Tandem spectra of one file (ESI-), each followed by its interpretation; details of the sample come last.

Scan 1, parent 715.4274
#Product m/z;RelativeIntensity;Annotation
71.0139;68;C3H3O2-
99.0088;116;C4H3O3-
181.1235;110;C11H17O2-
199.1339;129;C11H19O3-
207.1027;251;C12H15O3-
225.1132;370;C12H17O4-
243.1240;77;C12H19O5-
253.2172;905;C16H29O2-
254.2200;81;
715.4276;999;C37H63O13- (precursor)
Annotation: Precursor ion composition C37H63O13-; no structure assigned. Collision energy 27.5.

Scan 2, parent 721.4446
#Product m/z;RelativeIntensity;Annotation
78.9590;248;
110.9855;141;CH4O4P-
195.1386;62;
255.2332;115;
277.2170;999;C18H29O2-
278.2209;110;
293.2120;647;C18H29O3-
294.2156;79;
461.2299;61;
721.4421;304;C40H66O9P- (precursor)
Annotation: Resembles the [M-H]- spectrum of *OCC(COP(=O)(O)OC)O* with * = 2 chains, 36:5 in total (m/z 707.4657); the precursor differs by +O -H2. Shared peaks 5, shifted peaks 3. Likely C40H67O9P, observed as [M-H]-. Probably CH2 oxidized to a carbonyl; the site is not known. The formula is firmer than the structure. Collision energy 27.5.

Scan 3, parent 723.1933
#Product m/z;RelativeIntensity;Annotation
109.0295;196;C6H5O2-
123.0453;163;C7H7O2-
125.0245;335;C6H5O3-
137.0244;194;C7H5O3-
164.0116;114;
245.0815;142;C14H13O4-
253.0506;175;C15H9O4-
289.0717;999;C15H13O6-
407.0767;229;C22H15O8-
525.1190;139;C30H21O9- (C6H14O7 lost)
Annotation: C36H35O16-; most likely C36H36O16 as [M-H]-. No structure assigned. Class: Flavonoids. Confidence 0.99. Collision energy 27.5.

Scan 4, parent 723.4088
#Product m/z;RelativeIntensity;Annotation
59.0138;208;C2H3O2-
61.9883;806;
78.9591;403;O3P-
152.9958;500;C3H6O5P-
209.1181;999;C12H17O3-
227.1286;116;C12H19O4-
253.2167;168;C16H29O2-
487.1947;680;C19H36O12P-
488.1985;78;
723.4091;564;C35H64O13P- (precursor)
Annotation: Composition C35H64O13P-; not identified further. Class: Glycerophospholipids. Confidence 0.97. Collision energy 27.5.

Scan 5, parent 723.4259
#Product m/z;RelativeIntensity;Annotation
61.9883;420;
78.9590;999;O3P-
152.9958;569;C3H6O5P-
195.1391;96;C12H19O2-
209.1183;142;C12H17O3-
293.2122;465;C18H29O3-
429.2045;444;C21H34O7P-
447.2148;127;C21H36O8P-
487.1953;108;
723.4229;504;C39H64O10P- (precursor)
Annotation: Composition C39H64O10P-; not identified further. Class: Glycerophospholipids. Confidence 0.97. Collision energy 27.5.

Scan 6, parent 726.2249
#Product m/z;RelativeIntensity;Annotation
71.0138;55;C3H3O2-
88.0404;714;C3H6NO2-
114.0197;50;C4H4NO3-
115.0038;129;C4H3O4-
132.0303;999;C4H6NO4-
135.0454;40;C8H7O2-
167.0348;117;C8H7O4-
250.0719;977;C12H12NO5-
251.0752;70;
475.1457;51;C20H27O13-
Annotation: Level 4: C32H41NO18 | [M-H]-. Collision energy 27.5.

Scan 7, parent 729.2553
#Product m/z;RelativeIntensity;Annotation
61.9883;135;
117.0347;162;C8H5O-
119.0502;613;C8H7O-
145.0296;345;C9H5O2-
149.0243;100;C8H5O3-
150.0322;414;C8H6O3-•
163.0401;999;C9H7O3-
165.0556;320;C9H9O3-
339.0868;130;C19H15O6-
369.1341;170;C21H21O6-
Annotation: Composition C40H41O13-; not identified further. Confidence 1.00. Collision energy 27.5.

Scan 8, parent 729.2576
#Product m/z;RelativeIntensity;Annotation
61.9883;210;
119.0503;570;C8H7O-
145.0295;158;C9H5O2-
149.0243;140;C8H5O3-
150.0323;562;C8H6O3-•
163.0401;999;C9H7O3-
165.0557;423;C9H9O3-
195.0661;141;C10H11O4-
339.0873;139;C19H15O6-
369.1342;246;C21H21O6-
Annotation: Composition C40H41O13-; not identified further. Confidence 1.00. Collision energy 27.5.

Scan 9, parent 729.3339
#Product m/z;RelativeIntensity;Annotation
61.9883;419;
119.0502;479;C8H7O-
145.0296;266;C9H5O2-
150.0322;279;C8H6O3-•
163.0400;691;C9H7O3-
165.0559;209;C9H9O3-
181.1232;188;C11H17O2-
207.1024;477;C12H15O3-
225.1131;999;C12H17O4-
669.3119;332;C33H49O14- (C2H4O2 lost)
Annotation: Tentative composition C35H53O16-. Confidence 0.61. Collision energy 27.5.

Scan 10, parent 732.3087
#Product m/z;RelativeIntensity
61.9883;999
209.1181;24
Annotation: The ion is best explained as C33H50NO17-. Collision energy 27.5.

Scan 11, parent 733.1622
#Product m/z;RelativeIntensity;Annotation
85.0295;419;C4H5O2-
111.0089;218;C5H3O3-
111.0453;130;C6H7O2-
127.0402;210;C6H7O3-
129.0197;153;C5H5O4-
163.0401;153;C9H7O3-
199.0251;219;C8H7O6-
205.0355;267;C7H9O7-
223.0457;999;C7H11O8-
369.0815;150;
Annotation: Tentative composition C33H33O19-. Confidence 0.59. Collision energy 27.5.

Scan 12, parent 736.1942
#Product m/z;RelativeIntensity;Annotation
61.9883;999;
125.0245;56;C6H5O3-
137.0244;77;C7H5O3-
151.0401;69;C8H7O3-
177.0192;71;C9H5O4-
303.0872;38;
331.0822;284;C17H15O7-
493.1347;85;C23H25O12-
511.1455;119;C23H27O13-
673.1974;70;
Annotation: Precursor ion composition C29H38NO21-; no structure assigned. Collision energy 27.5.

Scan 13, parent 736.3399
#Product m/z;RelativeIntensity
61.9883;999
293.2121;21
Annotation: Precursor ion composition C33H54NO17-; no structure assigned. Collision energy 27.5.

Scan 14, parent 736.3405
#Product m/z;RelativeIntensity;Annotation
61.9883;999;
207.1028;26;
209.1182;41;C12H17O3-
225.1134;27;
293.2123;41;C18H29O3-
Annotation: Precursor ion composition C33H54NO17-; no structure assigned. Collision energy 27.5.

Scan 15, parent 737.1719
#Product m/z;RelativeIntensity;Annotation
125.0245;999;C6H5O3-
151.0036;912;
151.0399;272;C8H7O3-
161.0245;251;C9H5O3-
285.0403;559;C15H9O6-
303.0511;344;C15H11O7-
449.1085;392;C21H21O11-
465.0822;258;C24H17O10-
567.1140;351;C28H23O13- (C8H10O4 lost)
585.1242;355;C28H25O14- (C8H8O3 lost)
Annotation: C36H33O17-; most likely C36H34O17 as [M-H]-. No structure assigned. Class: Flavonoids. Confidence 0.99. Collision energy 27.5.
Ranked candidates for C36H34O17 [M-H]-: CC1OC(OC2C(=O)c3c(O)cc(O)c(C4c5c(O)cc(O)cc5OC(c5ccc(O)c(O)c5)C4O)c3OC2c2ccc(O)c(O)c2)C(O)C(O)C1O (in silico) (12%); something else (88%)

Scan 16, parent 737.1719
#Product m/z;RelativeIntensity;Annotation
107.0139;241;
125.0244;999;C6H5O3-
151.0036;898;
151.0401;222;C8H7O3-
161.0244;211;C9H5O3-
285.0403;567;C15H9O6-
303.0507;369;C15H11O7-
449.1087;391;C21H21O11-
567.1143;319;C28H23O13- (C8H10O4 lost)
585.1240;345;C28H25O14- (C8H8O3 lost)
Annotation: C36H33O17-; most likely C36H34O17 as [M-H]-. No structure assigned. Class: Flavonoids. Confidence 0.99. Collision energy 27.5.
Ranked candidates for C36H34O17 [M-H]-: CC1OC(OC2C(=O)c3c(O)cc(O)c(C4c5c(O)cc(O)cc5OC(c5ccc(O)c(O)c5)C4O)c3OC2c2ccc(O)c(O)c2)C(O)C(O)C1O (in silico) (12%); something else (88%)

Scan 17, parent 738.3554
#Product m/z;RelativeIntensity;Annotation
61.9883;999;
199.1337;24;
209.1182;40;C12H17O3-
211.1339;50;C12H19O3-
225.1132;23;
227.1289;60;C12H19O4-
253.0932;25;
293.2124;79;C18H29O3-
Annotation: The ion is best explained as C33H56NO17-. Collision energy 27.5.

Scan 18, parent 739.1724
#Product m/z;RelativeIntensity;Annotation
57.0344;165;C3H5O-
71.0138;105;C3H3O2-
83.0139;121;C4H3O2-
85.0295;999;C4H5O2-
111.0088;379;C5H3O3-
129.0194;446;C5H5O4-
163.0405;111;C9H7O3-
205.0353;440;C7H9O7-
223.0458;899;C7H11O8-
369.0823;346;C16H17O10-
Annotation: Composition C32H35O20-; not identified further. Confidence 1.00. Collision energy 27.5.

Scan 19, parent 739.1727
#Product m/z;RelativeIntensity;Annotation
57.0345;78;C3H5O-
83.0139;58;C4H3O2-
85.0295;414;C4H5O2-
111.0089;220;C5H3O3-
125.0243;60;C6H5O3-
129.0194;167;C5H5O4-
137.0242;59;C7H5O3-
205.0352;295;C7H9O7-
223.0458;999;C7H11O8-
369.0828;157;C16H17O10-
Annotation: Composition C32H35O20-; not identified further. Confidence 1.00. Collision energy 27.5.

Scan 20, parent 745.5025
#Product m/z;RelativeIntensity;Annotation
78.9591;309;O3P-
152.9959;283;C3H6O5P-
253.2172;115;C16H29O2-
255.2329;999;C16H31O2-
256.2361;80;
279.2327;377;C18H31O2-
281.2487;366;C18H33O2-
282.2512;55;
509.2878;282;C24H46O9P-
745.5023;466;C40H74O10P- (precursor)
Annotation: phosphatidylglycerol (or its isomer BMP); PG 16:0_18:2; C40H75O10P; [M-H]-. Collision energy 27.5.

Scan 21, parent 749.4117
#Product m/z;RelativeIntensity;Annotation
59.0138;84;C2H3O2-
195.1389;139;C12H19O2-
205.1231;108;C13H17O2-
209.1182;121;C12H17O3-
223.1338;999;C13H19O3-
245.1909;87;C17H25O-
253.0928;146;C9H17O8-
289.1808;422;C18H25O3-
307.1913;383;C18H27O4-
633.3278;101;C34H49O11- (C6H12O2 lost)
Annotation: Tentative composition C40H61O13-. Confidence 0.63. Collision energy 27.5.

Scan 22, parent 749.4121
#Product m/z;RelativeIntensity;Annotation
59.0137;68;C2H3O2-
109.0659;81;C7H9O-
195.1388;105;C12H19O2-
205.1233;84;C13H17O2-
223.1338;851;C13H19O3-
253.0925;104;C9H17O8-
289.1809;999;C18H25O3-
290.1846;97;
307.1916;58;C18H27O4-
459.2236;78;C22H35O10-
Annotation: Tentative composition C40H61O13-. Confidence 0.63. Collision energy 27.5.

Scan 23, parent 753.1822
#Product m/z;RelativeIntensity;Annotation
57.0345;142;C3H5O-
109.0296;121;C6H5O2-
125.0245;999;C6H5O3-
137.0245;177;C7H5O3-
161.0244;260;C9H5O3-
169.0144;122;C7H5O5-
289.0719;356;C15H13O6-
407.0770;517;C22H15O8-
451.1032;131;C24H19O9-
601.1315;123;C39H21O7- (CH12O8 lost)
Annotation: C40H33O15-; most likely C40H34O15 as [M-H]-. No structure assigned. Class: Flavonoids. Confidence 0.97. Collision energy 27.5.

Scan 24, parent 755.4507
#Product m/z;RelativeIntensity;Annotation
78.9590;196;O3P-
110.9853;207;CH4O4P-
113.0971;61;C7H13O-
167.0112;86;C4H8O5P-
195.1388;154;C12H19O2-
223.1338;135;C13H19O3-
291.1967;291;C18H27O3-
293.2122;999;C18H29O3-
294.2155;103;
295.2276;291;C18H31O3-
Annotation: Composition C40H68O11P-; not identified further. Confidence 0.90. Collision energy 27.5.

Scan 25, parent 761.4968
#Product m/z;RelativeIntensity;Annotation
78.9590;252;O3P-
152.9959;254;C3H6O5P-
171.0067;38;
195.1391;65;C12H19O2-
255.2329;999;C16H31O2-
256.2362;103;
277.2164;49;
295.2277;251;C18H31O3-
431.2191;41;
761.4982;583;C40H74O11P- (precursor)
Annotation: C40H74O11P-; most likely C40H75O11P as [M-H]-. No structure assigned. Class: Glycerophospholipids. Confidence 0.99. Collision energy 27.5.

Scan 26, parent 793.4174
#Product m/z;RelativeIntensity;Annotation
61.9883;580;
80.9651;267;HO3S-
185.1187;204;C10H17O3-
199.1338;246;C11H19O3-
209.1177;193;C12H17O3-
227.1289;517;C12H19O4-
253.0931;221;C9H17O8-
293.2123;999;C18H29O3-
309.2060;135;
739.4218;126;
Annotation: Lipid: SQDG 33:7 (C42H66O12S, [M-H]-). Only the total of carbons and double bonds is known. Collision energy 27.5.

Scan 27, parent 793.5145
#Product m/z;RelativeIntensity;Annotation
61.9883;146;
78.9591;475;
79.9574;180;
80.9651;999;HO3S-
94.9809;229;CH3O3S-
152.9966;185;
164.9863;191;C4H5O5S-
225.0069;243;C6H9O7S-
255.2334;227;C16H31O2-
793.5208;930;C41H77O12S- (precursor)
Annotation: sulfoquinovosyldiacylglycerol; SQDG 32:0; C41H78O12S; [M-H]-. Sum composition; the individual chains are not resolved. Collision energy 27.5.

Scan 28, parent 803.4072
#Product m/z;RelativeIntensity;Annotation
59.0138;118;C2H3O2-
61.9883;226;
71.0138;114;C3H3O2-
89.0244;90;C3H5O3-
101.0244;83;C4H5O3-
183.1389;74;C11H19O2-
211.1339;999;C12H19O3-
212.1372;62;
397.1350;217;C15H25O12-
609.2760;52;C27H45O15- (C12H18O2 lost)
Annotation: Composition C39H63O17-; not identified further. Confidence 0.91. Collision energy 27.5.

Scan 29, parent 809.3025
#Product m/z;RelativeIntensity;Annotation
61.9883;105;
122.0374;166;C7H6O2-•
149.0243;240;C8H5O3-
150.0322;965;C8H6O3-•
151.0400;87;C8H7O3-
165.0556;999;C9H9O3-
180.0430;75;
195.0662;692;C10H11O4-
417.1550;91;C22H25O8-
565.2086;125;C31H33O10-
Annotation: Composition C42H49O16-; not identified further. Confidence 0.98. Collision energy 27.5.

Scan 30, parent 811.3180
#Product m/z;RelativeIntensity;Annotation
150.0322;911;C8H6O3-•
165.0192;279;C8H5O4-
165.0556;817;C9H9O3-
180.0427;235;C9H8O4-•
195.0662;999;C10H11O4-
225.0767;254;C11H13O5-
341.1029;240;C19H17O6-
344.1261;312;C19H20O6-•
359.1497;736;C20H23O6-
371.1495;485;C21H23O6-
Annotation: C42H51O16-; most likely C42H52O16 as [M-H]-. No structure assigned. Confidence 0.92. Collision energy 27.5.
Ranked candidates for C42H52O16 [M-H]-: COc1cc(C(O)C(CO)Oc2c(OC)cc(C(O)C(CO)Oc3c(OC)cc(C4Oc5c(OC)cc(CCCO)cc5C4CO)cc3OC)cc2OC)ccc1O (in silico) (11%); something else (89%)

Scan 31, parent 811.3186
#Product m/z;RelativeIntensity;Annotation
150.0323;553;C8H6O3-•
165.0192;232;C8H5O4-
165.0556;537;C9H9O3-
195.0661;742;C10H11O4-
329.1029;333;C18H17O6-
341.1028;375;C19H17O6-
344.1263;460;C19H20O6-•
359.1498;999;C20H23O6-
371.1497;654;C21H23O6-
373.1286;361;C20H21O7-
Annotation: C42H51O16-; most likely C42H52O16 as [M-H]-. No structure assigned. Confidence 0.91. Collision energy 27.5.
Ranked candidates for C42H52O16 [M-H]-: COc1cc(C(O)C(CO)Oc2c(OC)cc(C(O)C(CO)Oc3c(OC)cc(C4Oc5c(OC)cc(CCCO)cc5C4CO)cc3OC)cc2OC)ccc1O (in silico) (11%); something else (89%)

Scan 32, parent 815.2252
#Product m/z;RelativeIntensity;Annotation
57.0345;177;C3H5O-
71.0137;99;C3H3O2-
83.0138;102;C4H3O2-
85.0295;999;C4H5O2-
111.0088;338;C5H3O3-
129.0194;506;C5H5O4-
205.0352;476;C7H9O7-
223.0459;806;C7H11O8-
369.0823;348;C16H17O10-
445.1352;91;C19H25O12-
Annotation: Composition C35H43O22-; not identified further. Confidence 0.91. Collision energy 27.5.

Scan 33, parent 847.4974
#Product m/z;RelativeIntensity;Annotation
78.9590;794;O3P-
96.9696;184;H2O4P-
152.9958;183;C3H6O5P-
195.1389;68;C12H19O2-
223.0008;53;C6H8O7P-
241.0118;338;C6H10O8P-
255.2329;465;C16H31O2-
256.2356;44;
293.2122;217;C18H29O3-
847.4971;999;C43H76O14P- (precursor)
Annotation: [M-H]- of PI 34:3;O, C43H77O14P. Confidence 0.97. Collision energy 27.5.

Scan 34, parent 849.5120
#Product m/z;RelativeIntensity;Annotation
61.9883;254;
78.9590;594;O3P-
96.9696;120;H2O4P-
152.9958;117;C3H6O5P-
195.1390;102;C12H19O2-
241.0116;249;C6H10O8P-
255.2324;372;C16H31O2-
277.2171;86;C18H29O2-
295.2276;241;C18H31O3-
849.5117;999;C43H78O14P- (precursor)
Annotation: Composition C43H78O14P-; not identified further. Class: Glycerophospholipids. Confidence 0.99. Collision energy 27.5.

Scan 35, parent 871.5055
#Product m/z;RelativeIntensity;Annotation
61.9883;174;
116.9286;202;
171.1027;322;C9H15O3-
209.1182;367;C12H17O3-
211.1340;164;C12H19O3-
253.0927;252;C9H17O8-
289.1810;366;C18H25O3-
307.1914;296;C18H27O4-
309.2069;153;C18H29O4-
327.2174;999;C18H31O5-
Annotation: Composition C45H75O16-; not identified further. Confidence 0.93. Collision energy 27.5.

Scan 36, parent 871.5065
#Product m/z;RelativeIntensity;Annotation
61.9883;336;
96.9601;733;
131.0461;168;
171.1027;505;C9H15O3-
209.1183;343;C12H17O3-
211.1339;228;C12H19O3-
253.0928;318;C9H17O8-
307.1915;394;C18H27O4-
325.2019;467;C18H29O5-
327.2175;999;C18H31O5-
Annotation: Composition C45H75O16-; not identified further. Confidence 0.93. Collision energy 27.5.

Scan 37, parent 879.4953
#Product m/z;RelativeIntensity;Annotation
71.0138;397;C3H3O2-
89.0245;287;C3H5O3-
101.0244;243;C4H5O3-
171.1027;513;C9H15O3-
201.1132;370;C10H17O4-
207.1024;275;C12H15O3-
225.1132;544;C12H17O4-
255.2328;999;C16H31O2-
397.1347;601;C15H25O12-
879.4948;331;C43H75O18- (precursor)
Annotation: Composition C43H75O18-; not identified further. Confidence 0.93. Collision energy 27.5.

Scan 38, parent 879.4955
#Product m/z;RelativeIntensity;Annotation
71.0138;196;C3H3O2-
89.0244;150;C3H5O3-
181.1234;134;C11H17O2-
207.1026;282;C12H15O3-
225.1132;436;C12H17O4-
255.2329;633;C16H31O2-
291.1966;244;C18H27O3-
397.1356;172;C15H25O12-
861.4843;165;C43H73O17- (H2O lost)
879.4954;999;C43H75O18- (precursor)
Annotation: Composition C43H75O18-; not identified further. Confidence 0.93. Collision energy 27.5.

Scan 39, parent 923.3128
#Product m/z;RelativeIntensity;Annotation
117.0346;121;C8H5O-
119.0502;999;C8H7O-
145.0295;248;C9H5O2-
149.0244;81;C8H5O3-
150.0322;322;C8H6O3-•
163.0400;679;C9H7O3-
165.0556;267;C9H9O3-
195.0661;76;C10H11O4-
545.1814;166;C31H29O9-
741.2549;183;C41H41O13- (C9H10O4 lost)
Annotation: C50H51O17-; most likely C50H52O17 as [M-H]-. No structure assigned. Confidence 0.97. Collision energy 27.5.

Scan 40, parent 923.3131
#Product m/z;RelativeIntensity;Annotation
116.9285;123;
117.0347;132;C8H5O-
119.0502;999;C8H7O-
145.0295;260;C9H5O2-
150.0322;222;C8H6O3-•
163.0401;669;C9H7O3-
165.0556;137;C9H9O3-
545.1817;86;C31H29O9-
693.2332;62;C40H37O11-
741.2551;203;C41H41O13- (C9H10O4 lost)
Annotation: C50H51O17-; most likely C50H52O17 as [M-H]-. No structure assigned. Confidence 0.97. Collision energy 27.5.

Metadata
Organism listed for the study: Saraca dives
MS platform: Q Exactive
Title: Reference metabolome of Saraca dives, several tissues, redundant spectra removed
